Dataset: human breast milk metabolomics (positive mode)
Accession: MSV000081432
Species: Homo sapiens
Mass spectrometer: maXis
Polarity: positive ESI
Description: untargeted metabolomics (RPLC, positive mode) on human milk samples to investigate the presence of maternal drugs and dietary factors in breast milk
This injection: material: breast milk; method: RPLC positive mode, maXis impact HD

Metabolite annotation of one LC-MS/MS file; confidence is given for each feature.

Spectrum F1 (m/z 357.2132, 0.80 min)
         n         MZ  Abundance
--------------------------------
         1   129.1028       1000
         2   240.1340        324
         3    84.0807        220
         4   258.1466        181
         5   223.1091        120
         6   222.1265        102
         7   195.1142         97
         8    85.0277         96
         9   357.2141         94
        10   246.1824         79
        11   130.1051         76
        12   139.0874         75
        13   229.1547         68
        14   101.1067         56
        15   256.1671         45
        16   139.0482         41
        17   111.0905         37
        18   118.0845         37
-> Composition C16H29N4O5+; not identified further.
Structure candidates, most likely first: Glu-Lys-Val, CC(C)C(NC(=O)C(CCCCN)NC(=O)C(N)CCC(=O)O)C(=O)O as [M+H-H2O]+, p=0.17 | CC(C)C(NC(=O)C(CCCCN)NC(=O)C1CCC(=O)N1)C(=O)O as [M+H]+ (in silico), p=0.11 | other, p=0.72
Annotated peaks: 357.2141 = C16H29N4O5+ precursor | 258.1466 = C11H20N3O4+ | 256.1671 = C12H22N3O3+ | 246.1824 = C11H24N3O3+ | 240.1340 = C11H18N3O3+ | 229.1547 = C11H21N2O3+ | 223.1091 = C11H15N2O3+ | 195.1142 = C10H15N2O2+ | 139.0874 = C7H11N2O+ | 129.1028 = C6H13N2O+ | 101.1067 = C5H13N2+ | 85.0277 = C4H5O2+ | 84.0807 = C5H10N+

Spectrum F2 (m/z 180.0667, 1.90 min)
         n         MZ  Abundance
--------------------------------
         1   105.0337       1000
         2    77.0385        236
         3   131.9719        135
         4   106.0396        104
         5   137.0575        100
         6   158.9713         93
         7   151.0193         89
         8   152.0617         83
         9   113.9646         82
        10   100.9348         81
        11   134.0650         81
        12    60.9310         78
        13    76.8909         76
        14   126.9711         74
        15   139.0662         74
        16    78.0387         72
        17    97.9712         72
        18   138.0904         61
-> Composition C9H10NO3+; not identified further.
Annotated peaks: 105.0337 = C7H5O+ | 77.0385 = C6H5+

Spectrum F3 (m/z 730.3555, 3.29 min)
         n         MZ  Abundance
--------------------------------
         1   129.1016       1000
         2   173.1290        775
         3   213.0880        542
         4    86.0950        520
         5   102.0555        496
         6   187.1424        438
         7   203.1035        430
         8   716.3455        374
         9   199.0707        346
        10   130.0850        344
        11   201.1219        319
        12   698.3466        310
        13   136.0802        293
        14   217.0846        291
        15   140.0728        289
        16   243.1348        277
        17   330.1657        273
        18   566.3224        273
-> Level 4: C39H45F2N7O5 | [M+H]+.
Annotated peaks: 716.3455 = C38H44F2N7O5+ | 698.3466 = C38H45FN7O5+ | 199.0707 = C8H11N2O4+ | 173.1290 = C8H17N2O2+ | 140.0728 = C4H11FNO3+ | 129.1016 = C6H13N2O+ | 102.0555 = C4H8NO2+ | 86.0950 = C5H12N+

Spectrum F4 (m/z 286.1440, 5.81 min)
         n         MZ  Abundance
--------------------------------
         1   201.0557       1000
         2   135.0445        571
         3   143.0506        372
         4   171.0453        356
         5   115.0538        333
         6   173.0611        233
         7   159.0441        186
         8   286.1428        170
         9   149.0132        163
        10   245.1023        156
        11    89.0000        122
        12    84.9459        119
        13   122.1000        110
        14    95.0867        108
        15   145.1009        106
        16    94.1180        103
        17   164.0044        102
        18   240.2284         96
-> Composition C17H20NO3+; not identified further. Class: Benzodioxoles.
Annotated peaks: 286.1428 = C17H20NO3+ precursor | 201.0557 = C12H9O3+ | 173.0611 = C11H9O2+ | 171.0453 = C11H7O2+ | 159.0441 = C10H7O2+ | 145.1009 = C11H13+ | 143.0506 = C10H7O+ | 135.0445 = C8H7O2+ | 115.0538 = C9H7+ | 95.0867 = C7H11+

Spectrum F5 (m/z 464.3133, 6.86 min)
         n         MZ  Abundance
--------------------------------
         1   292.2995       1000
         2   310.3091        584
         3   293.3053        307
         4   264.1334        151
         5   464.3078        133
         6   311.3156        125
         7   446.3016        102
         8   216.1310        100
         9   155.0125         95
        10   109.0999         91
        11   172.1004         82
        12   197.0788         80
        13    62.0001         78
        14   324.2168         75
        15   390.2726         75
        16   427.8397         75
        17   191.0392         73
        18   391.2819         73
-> Composition C23H47NO6P+; not identified further. Class: Glycerophospholipids.
Annotated peaks: 446.3016 = C23H45NO5P+ | 310.3091 = C20H40NO+ | 292.2995 = C20H38N+ | 109.0999 = C8H13+

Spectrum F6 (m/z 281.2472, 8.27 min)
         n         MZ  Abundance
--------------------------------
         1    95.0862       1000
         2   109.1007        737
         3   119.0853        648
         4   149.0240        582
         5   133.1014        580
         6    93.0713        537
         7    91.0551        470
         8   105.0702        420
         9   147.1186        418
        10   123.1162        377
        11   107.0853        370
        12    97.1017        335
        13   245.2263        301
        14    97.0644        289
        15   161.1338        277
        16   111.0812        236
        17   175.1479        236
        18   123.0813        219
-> Composition C18H33O2+; not identified further.
Annotated peaks: 245.2263 = C18H29+ | 147.1186 = C11H15+ | 133.1014 = C10H13+ | 123.1162 = C9H15+ | 123.0813 = C8H11O+ | 119.0853 = C9H11+ | 111.0812 = C7H11O+ | 109.1007 = C8H13+ | 107.0853 = C8H11+ | 105.0702 = C8H9+ | 97.1017 = C7H13+ | 97.0644 = C6H9O+ | 95.0862 = C7H11+ | 93.0713 = C7H9+ | 91.0551 = C7H7+
